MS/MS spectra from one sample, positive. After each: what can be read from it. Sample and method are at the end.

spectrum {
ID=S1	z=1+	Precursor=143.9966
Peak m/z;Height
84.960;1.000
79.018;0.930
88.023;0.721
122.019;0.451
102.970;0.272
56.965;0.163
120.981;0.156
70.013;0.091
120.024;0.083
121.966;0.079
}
Unknown. Retention 222 s.

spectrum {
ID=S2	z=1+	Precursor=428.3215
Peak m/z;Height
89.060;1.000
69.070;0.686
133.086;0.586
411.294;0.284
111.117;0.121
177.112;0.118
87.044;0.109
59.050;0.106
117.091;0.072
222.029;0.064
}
Main product ions: 89.060 C4H9O2+, 69.070 C5H9+. Likely formula C20H42O8 ([M+NH4]+, ion C20H46NO8+). Class: Organooxygen compounds. Estimated probability 0.97. Retention 231 s.
Possible structures for C20H42O8 [M+NH4]+ (probability): CCCCCCC(O)COCCOCCOCCOCCOCCOCCO (0.35); OCCCCCCCCOCCOCCOCCOCCOCCOCCO (0.10); not listed (0.55)

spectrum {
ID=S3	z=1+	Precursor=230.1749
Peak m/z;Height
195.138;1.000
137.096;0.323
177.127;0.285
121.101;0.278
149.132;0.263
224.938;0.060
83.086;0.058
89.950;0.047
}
Fragments: 195.138 C12H19O2+, 177.127 C12H17O+, 137.096 C9H13O+. Likely formula C12H20O3 ([M+NH4]+, ion C12H24NO3+). Class: Lactones. Estimated probability 0.94. Retention 231 s.

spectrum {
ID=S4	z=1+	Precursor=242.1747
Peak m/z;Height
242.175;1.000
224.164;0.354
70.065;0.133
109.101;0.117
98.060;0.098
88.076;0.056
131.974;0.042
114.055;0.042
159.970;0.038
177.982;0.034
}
Fragments: 224.164 C13H22NO2+, 109.101 C8H13+, 70.065 C4H8N+. The ion is C13H24NO3+. Estimated probability 1.00. Retention 237 s.

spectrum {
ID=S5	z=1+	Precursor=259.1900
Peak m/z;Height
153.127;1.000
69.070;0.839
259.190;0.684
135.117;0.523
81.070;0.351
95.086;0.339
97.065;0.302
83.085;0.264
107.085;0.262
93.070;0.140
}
Assigned ions: 153.127 C10H17O+, 69.070 C5H9+. Best ion formula, uncertain: C14H27O4+. Estimated probability 0.54. Retention 240 s.

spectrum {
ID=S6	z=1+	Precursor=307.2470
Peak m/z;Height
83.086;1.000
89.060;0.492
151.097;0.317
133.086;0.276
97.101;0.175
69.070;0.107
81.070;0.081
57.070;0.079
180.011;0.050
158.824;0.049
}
Main product ions: 151.097 C6H15O4+, 133.086 C6H13O3+, 89.060 C4H9O2+, 83.086 C6H11+. Likely formula C16H34O5 ([M+H]+, ion C16H35O5+). Estimated probability 0.92. Retention 242 s.
Possible structures for C16H34O5 [M+H]+ (probability): 10-[2-[2-(2-hydroxyethoxy)ethoxy]ethoxy]decan-1-ol, OCCCCCCCCCCOCCOCCOCCO (in silico) (0.13); not listed (0.87)

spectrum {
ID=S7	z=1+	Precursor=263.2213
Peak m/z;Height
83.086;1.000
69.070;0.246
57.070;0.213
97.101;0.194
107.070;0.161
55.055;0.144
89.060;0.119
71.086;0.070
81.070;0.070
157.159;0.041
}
Fragments: 83.086 C6H11+, 69.070 C5H9+. Likely formula C14H30O4 ([M+H]+, ion C14H31O4+). Estimated probability 0.96. Retention 243 s.
Possible structures for C14H30O4 [M+H]+ (probability): 1-[2-(2-hydroxyethoxy)ethoxy]decan-2-ol, CCCCCCCCC(O)COCCOCCO (0.08); OCCCCCCCCCCOCCOCCO (in silico) (0.07); not listed (0.85)

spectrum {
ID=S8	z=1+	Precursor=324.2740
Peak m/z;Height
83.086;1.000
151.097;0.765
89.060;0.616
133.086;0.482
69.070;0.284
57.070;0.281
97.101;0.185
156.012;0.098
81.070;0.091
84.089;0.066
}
Fragments: 151.097 C6H15O4+, 83.086 C6H11+. Likely formula C16H34O5 ([M+NH4]+, ion C16H38NO5+). Estimated probability 0.98. Retention 243 s.
Possible structures for C16H34O5 [M+NH4]+ (probability): 10-[2-[2-(2-hydroxyethoxy)ethoxy]ethoxy]decan-1-ol, OCCCCCCCCCCOCCOCCOCCO (in silico) (0.15); 1-[2-[2-(2-hydroxyethoxy)ethoxy]ethoxy]decan-2-ol, CCCCCCCCC(O)COCCOCCOCCO (0.05); not listed (0.80)

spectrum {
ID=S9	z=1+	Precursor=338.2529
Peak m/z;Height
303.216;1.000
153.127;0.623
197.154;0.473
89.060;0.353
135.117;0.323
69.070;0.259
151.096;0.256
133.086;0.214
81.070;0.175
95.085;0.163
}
Peaks explained: 303.216 C16H31O5+, 153.127 C10H17O+, 89.060 C4H9O2+. Likely formula C16H32O6 ([M+NH4]+, ion C16H36NO6+). Estimated probability 1.00. Retention 245 s.

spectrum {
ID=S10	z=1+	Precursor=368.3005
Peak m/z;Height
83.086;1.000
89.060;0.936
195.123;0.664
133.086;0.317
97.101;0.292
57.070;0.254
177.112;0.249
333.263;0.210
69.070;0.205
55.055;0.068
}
Fragment formulas: 195.123 C8H19O5+, 133.086 C6H13O3+, 89.060 C4H9O2+, 83.086 C6H11+. Likely formula C18H38O6 ([M+NH4]+, ion C18H42NO6+). Estimated probability 0.99. Retention 246 s.
Possible structures for C18H38O6 [M+NH4]+ (probability): OCCCCCCCCCCOCCOCCOCCOCCO (in silico) (0.08); 1-[2-[2-[2-(2-hydroxyethoxy)ethoxy]ethoxy]ethoxy]decan-2-ol, CCCCCCCCC(O)COCCOCCOCCOCCO (0.03); not listed (0.89)

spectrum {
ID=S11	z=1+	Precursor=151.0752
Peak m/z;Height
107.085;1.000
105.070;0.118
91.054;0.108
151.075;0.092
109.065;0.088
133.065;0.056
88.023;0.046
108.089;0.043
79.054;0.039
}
Main product ions: 107.085 C8H11+, 105.070 C8H9+. Likely formula C9H10O2 ([M+H]+, ion C9H11O2+). Class: Benzene and substituted derivatives. Estimated probability 0.99. Retention 247 s.
Possible structures for C9H10O2 [M+H]+ (probability): 3,4-Dimethylbenzoic acid, Cc1ccc(C(=O)O)cc1C (0.23); Hydrocinnamic acid, O=C(O)CCc1ccccc1 (0.09); 3,5-dimethylbenzoic acid, Cc1cc(C)cc(C(=O)O)c1 (0.08); 2,3-dimethylbenzoic acid, Cc1cccc(C(=O)O)c1C (0.07); 2,4-dimethylbenzoic acid, Cc1ccc(C(=O)O)c(C)c1 (0.05); not listed (0.48)

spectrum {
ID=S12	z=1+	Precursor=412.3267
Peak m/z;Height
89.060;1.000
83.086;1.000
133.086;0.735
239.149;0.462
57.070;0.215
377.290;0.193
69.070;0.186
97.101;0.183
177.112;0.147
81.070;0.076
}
Fragments: 89.060 C4H9O2+, 83.086 C6H11+. Likely formula C20H42O7 ([M+NH4]+, ion C20H46NO7+). Class: Organooxygen compounds. Estimated probability 0.99. Retention 250 s.
Possible structures for C20H42O7 [M+NH4]+ (probability): OCCCCCCCCCCOCCOCCOCCOCCOCCO (in silico) (0.09); CCCCCCCCC(O)COCCOCCOCCOCCOCCO (0.07); not listed (0.84)

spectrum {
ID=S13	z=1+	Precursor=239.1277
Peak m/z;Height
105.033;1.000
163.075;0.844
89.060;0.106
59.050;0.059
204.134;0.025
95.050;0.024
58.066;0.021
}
Peaks explained: 163.075 C10H11O2+, 105.033 C7H5O+, 89.060 C4H9O2+, 59.050 C3H7O+. Likely formula C13H18O4 ([M+H]+, ion C13H19O4+). Estimated probability 0.98. Retention 252 s.
Possible structures for C13H18O4 [M+H]+ (probability): 2-[2-(2-methoxyethoxy)ethoxy]-1-phenylethanone, COCCOCCOCC(=O)c1ccccc1 (0.14); 1-(2-hydroxypropoxy)propan-2-yl benzoate, CC(O)COCC(C)OC(=O)c1ccccc1 (0.09); not listed (0.77)

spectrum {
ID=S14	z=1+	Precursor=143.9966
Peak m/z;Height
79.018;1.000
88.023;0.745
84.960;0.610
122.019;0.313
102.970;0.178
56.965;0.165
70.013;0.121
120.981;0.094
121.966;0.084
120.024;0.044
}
Unknown. Retention 252 s.

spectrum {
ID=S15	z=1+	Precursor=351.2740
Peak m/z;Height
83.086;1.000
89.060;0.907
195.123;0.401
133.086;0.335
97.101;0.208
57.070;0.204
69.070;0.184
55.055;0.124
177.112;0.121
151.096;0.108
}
Fragments: 89.060 C4H9O2+, 83.086 C6H11+. The ion is C18H39O6+. Class: Organooxygen compounds. May be an in-source fragment. Estimated probability 1.00. Retention 253 s.

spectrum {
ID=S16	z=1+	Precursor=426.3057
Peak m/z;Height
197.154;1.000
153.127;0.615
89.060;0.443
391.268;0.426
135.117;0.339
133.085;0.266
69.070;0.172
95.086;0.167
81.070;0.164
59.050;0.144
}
Fragment formulas: 391.268 C20H39O7+, 197.154 C12H21O2+, 153.127 C10H17O+, 135.117 C10H15+, 133.085 C6H13O3+, 89.060 C4H9O2+. Likely formula C20H40O8 ([M+NH4]+, ion C20H44NO8+). Estimated probability 0.97. Retention 253 s.
Possible structures for C20H40O8 [M+NH4]+ (probability): O=C(CCCCCCCCCO)OCCOCCOCCOCCOCCO (in silico) (0.11); not listed (0.89)

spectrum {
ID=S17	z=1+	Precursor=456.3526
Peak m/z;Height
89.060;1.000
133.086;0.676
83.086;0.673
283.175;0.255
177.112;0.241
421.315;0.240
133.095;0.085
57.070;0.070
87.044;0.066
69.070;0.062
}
Likely formula C22H46O8 ([M+NH4]+, ion C22H50NO8+). Class: Organooxygen compounds. Estimated probability 0.99. Retention 253 s.
Possible structures for C22H46O8 [M+NH4]+ (probability): CCCCCCCCC(O)COCCOCCOCCOCCOCCOCCO (0.30); not listed (0.70)

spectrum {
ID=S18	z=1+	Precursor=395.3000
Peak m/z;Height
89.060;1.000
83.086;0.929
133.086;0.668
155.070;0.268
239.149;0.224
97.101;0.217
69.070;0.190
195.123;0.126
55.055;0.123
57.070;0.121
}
Fragments: 89.060 C4H9O2+, 83.086 C6H11+. Likely formula C20H42O7 ([M+H]+, ion C20H43O7+). Class: Organooxygen compounds. Estimated probability 0.99. Retention 257 s.
Possible structures for C20H42O7 [M+H]+ (probability): OCCCCCCCCCCOCCOCCOCCOCCOCCO (in silico) (0.16); CCCCCCCCC(O)COCCOCCOCCOCCOCCO (0.04); not listed (0.80)

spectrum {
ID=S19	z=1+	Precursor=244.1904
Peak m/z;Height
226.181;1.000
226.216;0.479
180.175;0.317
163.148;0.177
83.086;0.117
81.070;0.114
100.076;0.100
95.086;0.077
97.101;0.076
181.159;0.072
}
Fragments: 226.181 C13H24NO2+, 180.175 C12H22N+, 163.148 C12H19+, 100.076 C5H10NO+, 83.086 C6H11+, 81.070 C6H9+. Likely formula C13H25NO3 ([M+H]+, ion C13H26NO3+). Class: Fatty Acyls. Estimated probability 0.96. Retention 262 s.
Possible structures for C13H25NO3 [M+H]+ (probability): 13-amino-13-oxotridecanoic acid, NC(=O)CCCCCCCCCCCC(=O)O (in silico) (0.21); not listed (0.79)

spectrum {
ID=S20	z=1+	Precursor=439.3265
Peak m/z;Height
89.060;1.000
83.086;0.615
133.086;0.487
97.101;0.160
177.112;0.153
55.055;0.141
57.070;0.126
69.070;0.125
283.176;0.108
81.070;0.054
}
Main product ions: 89.060 C4H9O2+, 83.086 C6H11+. Likely formula C22H46O8 ([M+H]+, ion C22H47O8+). Estimated probability 0.93. Retention 262 s.
Possible structures for C22H46O8 [M+H]+ (probability): OCCCCCCCCCCOCCOCCOCCOCCOCCOCCO (in silico) (0.09); CCCCCCCCC(O)COCCOCCOCCOCCOCCOCCO (0.09); not listed (0.82)

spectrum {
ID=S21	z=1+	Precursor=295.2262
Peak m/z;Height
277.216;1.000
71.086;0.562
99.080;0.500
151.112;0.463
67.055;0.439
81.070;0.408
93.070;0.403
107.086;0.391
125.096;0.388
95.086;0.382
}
Peaks explained: 277.216 C18H29O2+, 99.080 C6H11O+, 71.086 C5H11+. The ion is C18H31O3+. Estimated probability 1.00. Retention 263 s.

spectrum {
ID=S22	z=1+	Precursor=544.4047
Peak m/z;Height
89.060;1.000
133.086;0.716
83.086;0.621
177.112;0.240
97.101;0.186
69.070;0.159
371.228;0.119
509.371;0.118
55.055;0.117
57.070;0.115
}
Main product ions: 133.086 C6H13O3+, 89.060 C4H9O2+, 83.086 C6H11+. Likely formula C26H54O10 ([M+NH4]+, ion C26H58NO10+). Estimated probability 0.99. Retention 267 s.
Possible structures for C26H54O10 [M+NH4]+ (probability): CCCCCCCCC(O)COCCOCCOCCOCCOCCOCCOCCOCCO (0.34); OCCCCCCCCCCOCCOCCOCCOCCOCCOCCOCCOCCO (in silico) (0.05); not listed (0.61)

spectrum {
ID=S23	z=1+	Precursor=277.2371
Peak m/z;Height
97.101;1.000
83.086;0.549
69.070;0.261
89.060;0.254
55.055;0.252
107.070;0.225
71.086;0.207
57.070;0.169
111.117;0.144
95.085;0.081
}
Fragments: 107.070 C4H11O3+, 97.101 C7H13+, 83.086 C6H11+, 71.086 C5H11+, 69.070 C5H9+, 55.055 C4H7+. Best ion formula, uncertain: C15H33O4+. Estimated probability 0.51. Retention 268 s.

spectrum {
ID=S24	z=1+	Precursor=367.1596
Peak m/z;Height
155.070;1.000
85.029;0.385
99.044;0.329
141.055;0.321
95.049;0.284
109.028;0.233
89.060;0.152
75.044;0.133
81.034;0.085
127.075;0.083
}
Main product ions: 155.070 C8H11O3+, 99.044 C5H7O2+, 85.029 C4H5O2+. Best ion formula, uncertain: C15H27O10+. Estimated probability 0.88. Retention 268 s.

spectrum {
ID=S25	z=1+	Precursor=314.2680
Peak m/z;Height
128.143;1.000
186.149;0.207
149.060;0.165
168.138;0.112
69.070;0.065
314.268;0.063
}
Assigned ions: 186.149 C10H20NO2+, 168.138 C10H18NO+, 128.143 C8H18N+, 69.070 C5H9+. The ion is C18H36NO3+. Estimated probability 0.99. Retention 269 s.

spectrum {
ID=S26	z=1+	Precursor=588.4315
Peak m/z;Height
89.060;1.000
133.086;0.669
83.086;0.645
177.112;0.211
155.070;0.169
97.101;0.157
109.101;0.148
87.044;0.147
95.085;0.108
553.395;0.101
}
Likely formula C28H58O11 ([M+NH4]+, ion C28H62NO11+). Estimated probability 0.94. Retention 269 s.
Possible structures for C28H58O11 [M+NH4]+ (probability): CCCCCCCCC(O)COCCOCCOCCOCCOCCOCCOCCOCCOCCO (0.25); OCCCCCCCCCCOCCOCCOCCOCCOCCOCCOCCOCCOCCO (in silico) (0.09); not listed (0.66)

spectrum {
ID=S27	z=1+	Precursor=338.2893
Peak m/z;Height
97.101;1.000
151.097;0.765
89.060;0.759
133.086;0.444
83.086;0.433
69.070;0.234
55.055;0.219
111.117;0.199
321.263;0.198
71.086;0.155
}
Assigned ions: 151.097 C6H15O4+, 111.117 C8H15+, 97.101 C7H13+, 83.086 C6H11+, 69.070 C5H9+, 55.055 C4H7+. Likely formula C17H36O5 ([M+NH4]+, ion C17H40NO5+). Class: Organooxygen compounds. Estimated probability 0.98. Retention 270 s.
Possible structures for C17H36O5 [M+NH4]+ (probability): 11-[2-[2-(2-hydroxyethoxy)ethoxy]ethoxy]undecan-1-ol, OCCCCCCCCCCCOCCOCCOCCO (0.48); not listed (0.52)

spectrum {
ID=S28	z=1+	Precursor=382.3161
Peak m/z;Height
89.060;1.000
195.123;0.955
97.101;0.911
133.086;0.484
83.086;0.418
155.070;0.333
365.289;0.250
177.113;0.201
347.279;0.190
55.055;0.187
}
Peaks explained: 195.123 C8H19O5+, 155.070 C8H11O3+, 133.086 C6H13O3+, 97.101 C7H13+, 89.060 C4H9O2+, 83.086 C6H11+. Likely formula C19H40O6 ([M+NH4]+, ion C19H44NO6+). Estimated probability 1.00. Retention 271 s.
Possible structures for C19H40O6 [M+NH4]+ (probability): CCCCCCCCCC(O)COCCOCCOCCOCCO (0.13); not listed (0.87)

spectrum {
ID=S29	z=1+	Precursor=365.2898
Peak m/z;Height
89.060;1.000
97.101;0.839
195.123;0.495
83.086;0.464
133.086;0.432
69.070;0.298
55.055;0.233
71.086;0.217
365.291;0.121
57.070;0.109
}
Peaks explained: 195.123 C8H19O5+, 97.101 C7H13+, 89.060 C4H9O2+, 83.086 C6H11+. Likely formula C19H40O6 ([M+H]+, ion C19H41O6+). Estimated probability 1.00. Retention 275 s.
Possible structures for C19H40O6 [M+H]+ (probability): CCCCCCCCCC(O)COCCOCCOCCOCCO (0.16); OCCCCCCCCCCCOCCOCCOCCOCCO (in silico) (0.04); not listed (0.80)

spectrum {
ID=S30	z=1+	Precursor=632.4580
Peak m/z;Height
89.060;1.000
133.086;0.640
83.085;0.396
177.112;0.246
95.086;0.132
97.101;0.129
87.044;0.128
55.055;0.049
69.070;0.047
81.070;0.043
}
Fragment formulas: 177.112 C8H17O4+, 133.086 C6H13O3+, 97.101 C7H13+, 95.086 C7H11+, 89.060 C4H9O2+, 83.085 C6H11+. Likely formula C30H62O12 ([M+NH4]+, ion C30H66NO12+). Class: Organooxygen compounds. Estimated probability 0.92. Retention 275 s.
Possible structures for C30H62O12 [M+NH4]+ (probability): OCCCCCCCCCCOCCOCCOCCOCCOCCOCCOCCOCCOCCOCCO (in silico) (0.09); CCCCCCCCC(O)COCCOCCOCCOCCOCCOCCOCCOCCOCCOCCO (in silico) (0.05); not listed (0.86)

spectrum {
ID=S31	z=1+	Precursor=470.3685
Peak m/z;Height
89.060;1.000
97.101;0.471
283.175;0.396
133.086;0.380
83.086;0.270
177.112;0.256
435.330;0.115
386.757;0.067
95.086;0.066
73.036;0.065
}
Likely formula C23H48O8 ([M+NH4]+, ion C23H52NO8+). Estimated probability 0.97. Retention 278 s.
Possible structures for C23H48O8 [M+NH4]+ (probability): CCCCCCCCCC(O)COCCOCCOCCOCCOCCOCCO (0.26); OCCCCCCCCCCCOCCOCCOCCOCCOCCOCCO (in silico) (0.09); not listed (0.65)

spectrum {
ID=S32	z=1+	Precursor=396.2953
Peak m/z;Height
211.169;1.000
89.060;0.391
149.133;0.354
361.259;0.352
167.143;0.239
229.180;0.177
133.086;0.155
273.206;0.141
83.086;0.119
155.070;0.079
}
Assigned ions: 211.169 C13H23O2+, 89.060 C4H9O2+. Likely formula C19H38O7 ([M+NH4]+, ion C19H42NO7+). Estimated probability 0.99. Retention 278 s.
Possible structures for C19H38O7 [M+NH4]+ (probability): O=C(CCCCCCCCCCO)OCCOCCOCCOCCO (in silico) (0.12); not listed (0.88)

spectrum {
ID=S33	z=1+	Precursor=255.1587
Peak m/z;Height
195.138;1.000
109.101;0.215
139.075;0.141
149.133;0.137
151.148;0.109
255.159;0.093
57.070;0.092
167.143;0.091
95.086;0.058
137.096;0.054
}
Peaks explained: 195.138 C12H19O2+, 139.075 C8H11O2+, 109.101 C8H13+. Likely formula C14H22O4 ([M+H]+, ion C14H23O4+). Estimated probability 0.91. Retention 280 s.

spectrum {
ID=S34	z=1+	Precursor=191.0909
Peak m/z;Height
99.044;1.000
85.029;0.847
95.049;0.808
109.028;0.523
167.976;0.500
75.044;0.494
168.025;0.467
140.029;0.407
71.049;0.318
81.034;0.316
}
Assigned ions: 99.044 C5H7O2+, 85.029 C4H5O2+. The ion is C8H15O5+. Estimated probability 0.93. Retention 282 s.
Possible structures (probability): COCC1OC(O)C(OC)C(O)C1O as [M+H-H2O]+ (0.06); 2,4-dimethoxy-6,8-dioxabicyclo[3.2.1]octan-3-ol, COC1C2COC(O2)C(OC)C1O as [M+H]+ (0.03); 3,6-di-O-methyl-glucose, COCC1OC(O)C(O)C(OC)C1O as [M+H-H2O]+ (0.03); not listed (0.88)

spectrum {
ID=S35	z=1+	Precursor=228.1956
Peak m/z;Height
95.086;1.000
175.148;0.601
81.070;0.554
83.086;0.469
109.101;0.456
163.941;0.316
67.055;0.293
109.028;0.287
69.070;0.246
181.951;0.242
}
Fragments: 175.148 C13H19+, 109.101 C8H13+, 95.086 C7H11+, 83.086 C6H11+, 81.070 C6H9+, 67.055 C5H7+. The ion is C13H26NO2+. Estimated probability 1.00. Retention 282 s.

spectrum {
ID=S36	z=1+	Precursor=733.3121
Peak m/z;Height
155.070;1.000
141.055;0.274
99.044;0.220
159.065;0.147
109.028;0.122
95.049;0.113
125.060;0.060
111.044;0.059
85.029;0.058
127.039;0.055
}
Peaks explained: 155.070 C8H11O3+, 141.055 C7H9O3+, 99.044 C5H7O2+. Ion C30H53O20+; neutral C30H52O20, RDBE 5; structure open. Retention 285 s.

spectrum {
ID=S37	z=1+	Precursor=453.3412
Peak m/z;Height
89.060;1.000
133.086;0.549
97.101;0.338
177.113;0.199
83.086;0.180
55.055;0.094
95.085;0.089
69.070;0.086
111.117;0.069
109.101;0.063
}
Peaks explained: 133.086 C6H13O3+, 89.060 C4H9O2+. Likely formula C23H48O8 ([M+H]+, ion C23H49O8+). Estimated probability 0.95. Retention 286 s.
Possible structures for C23H48O8 [M+H]+ (probability): OCCCCCCCCCCCOCCOCCOCCOCCOCCOCCO (in silico) (0.11); CCCCCCCCCC(O)COCCOCCOCCOCCOCCOCCO (0.05); not listed (0.84)

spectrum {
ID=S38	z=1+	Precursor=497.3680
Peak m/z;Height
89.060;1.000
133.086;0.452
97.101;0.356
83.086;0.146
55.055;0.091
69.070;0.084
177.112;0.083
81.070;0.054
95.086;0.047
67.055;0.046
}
Main product ions: 133.086 C6H13O3+, 89.060 C4H9O2+. Likely formula C25H52O9 ([M+H]+, ion C25H53O9+). Class: Organooxygen compounds. Estimated probability 0.92. Retention 287 s.
Possible structures for C25H52O9 [M+H]+ (probability): CCCCCCCCCOCCOCCOCCOCCOCCOCCOCCOCCO (0.47); not listed (0.53)

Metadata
Organism or sample type: Homo sapiens
Acquired on: Q Exactive
Preparation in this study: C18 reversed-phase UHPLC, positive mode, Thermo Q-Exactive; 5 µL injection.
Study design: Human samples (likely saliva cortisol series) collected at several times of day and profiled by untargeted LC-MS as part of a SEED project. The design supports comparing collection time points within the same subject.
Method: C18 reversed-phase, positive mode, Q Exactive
Time: 10:00
Study: SEED - - part 1 Jan 2018
